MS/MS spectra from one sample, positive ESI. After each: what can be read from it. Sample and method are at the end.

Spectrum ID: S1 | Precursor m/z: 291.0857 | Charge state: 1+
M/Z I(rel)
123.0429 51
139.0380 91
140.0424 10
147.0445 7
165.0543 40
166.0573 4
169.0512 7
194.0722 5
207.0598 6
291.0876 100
Assigned ions: 165.0543 C9H9O3+, 147.0445 C9H7O2+, 139.0380 C7H7O3+, 123.0429 C7H7O2+. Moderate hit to epicatechin, Oc1cc(O)c2c(c1)OC(c1ccc(O)c(O)c1)C(O)C2; C15H14O6 as [M+H]+. The formula is firmer than the structure. Alternative with the same formula: 3`,4,4`,5,7-Pentahydroxyflavan (Oc1cc(O)c2c(c1)OC(c1ccc(O)c(O)c1)CC2O). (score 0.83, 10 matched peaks). RT 118 s.

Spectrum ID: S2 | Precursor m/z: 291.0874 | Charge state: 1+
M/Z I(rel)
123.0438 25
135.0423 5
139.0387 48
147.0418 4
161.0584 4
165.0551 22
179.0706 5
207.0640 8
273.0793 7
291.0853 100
Fragments: 139.0387 C7H7O3+, 123.0438 C7H7O2+. Level 3: C15H14O6 | [M+H]+ | epicatechin or isomer | Oc1cc(O)c2c(c1)OC(c1ccc(O)c(O)c1)C(O)C2 Could also be 3`,4,4`,5,7-Pentahydroxyflavan (Oc1cc(O)c2c(c1)OC(c1ccc(O)c(O)c1)CC2O). RT 119 s.

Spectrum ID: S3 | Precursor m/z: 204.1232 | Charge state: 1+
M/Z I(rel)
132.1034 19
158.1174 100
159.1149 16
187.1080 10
Composition C9H18NO4+; not identified further. Estimated probability 1.00. RT 154 s.

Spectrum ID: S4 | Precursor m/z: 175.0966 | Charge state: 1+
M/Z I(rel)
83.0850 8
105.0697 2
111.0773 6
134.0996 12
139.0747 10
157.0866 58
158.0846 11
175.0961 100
Main product ions: 157.0866 C8H13O3+, 139.0747 C8H11O2+. [M+H]+, C8H14O4, O=C(O)CCCCCCC(=O)O, Suberic acid [level 2] Lipid shorthand: FA 8:1;O2. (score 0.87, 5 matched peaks). RT 158 s.

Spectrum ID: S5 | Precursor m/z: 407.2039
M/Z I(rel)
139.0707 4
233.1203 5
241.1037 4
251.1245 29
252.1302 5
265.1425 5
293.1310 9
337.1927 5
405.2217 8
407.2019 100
Unknown. RT 222 s.

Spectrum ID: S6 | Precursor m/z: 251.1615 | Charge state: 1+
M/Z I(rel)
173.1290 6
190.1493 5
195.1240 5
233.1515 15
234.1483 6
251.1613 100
Composition C13H24NaO3+; not identified further. Estimated probability 0.91. RT 237 s.

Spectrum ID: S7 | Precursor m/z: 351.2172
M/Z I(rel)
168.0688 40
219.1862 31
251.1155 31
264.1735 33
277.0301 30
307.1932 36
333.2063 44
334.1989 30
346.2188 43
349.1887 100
Not annotated. RT 263 s.

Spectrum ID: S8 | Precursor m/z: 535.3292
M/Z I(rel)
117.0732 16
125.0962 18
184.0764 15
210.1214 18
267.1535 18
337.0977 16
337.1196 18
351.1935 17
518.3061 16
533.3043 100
Not annotated. RT 270 s.

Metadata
Organism: Homo sapiens
Acquired on: maXis
Preparation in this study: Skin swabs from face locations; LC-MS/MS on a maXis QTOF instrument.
Treatment: Colgate facial cleanser
Time: day 14, 24 hours after use
Material: facial skin swab
Dataset: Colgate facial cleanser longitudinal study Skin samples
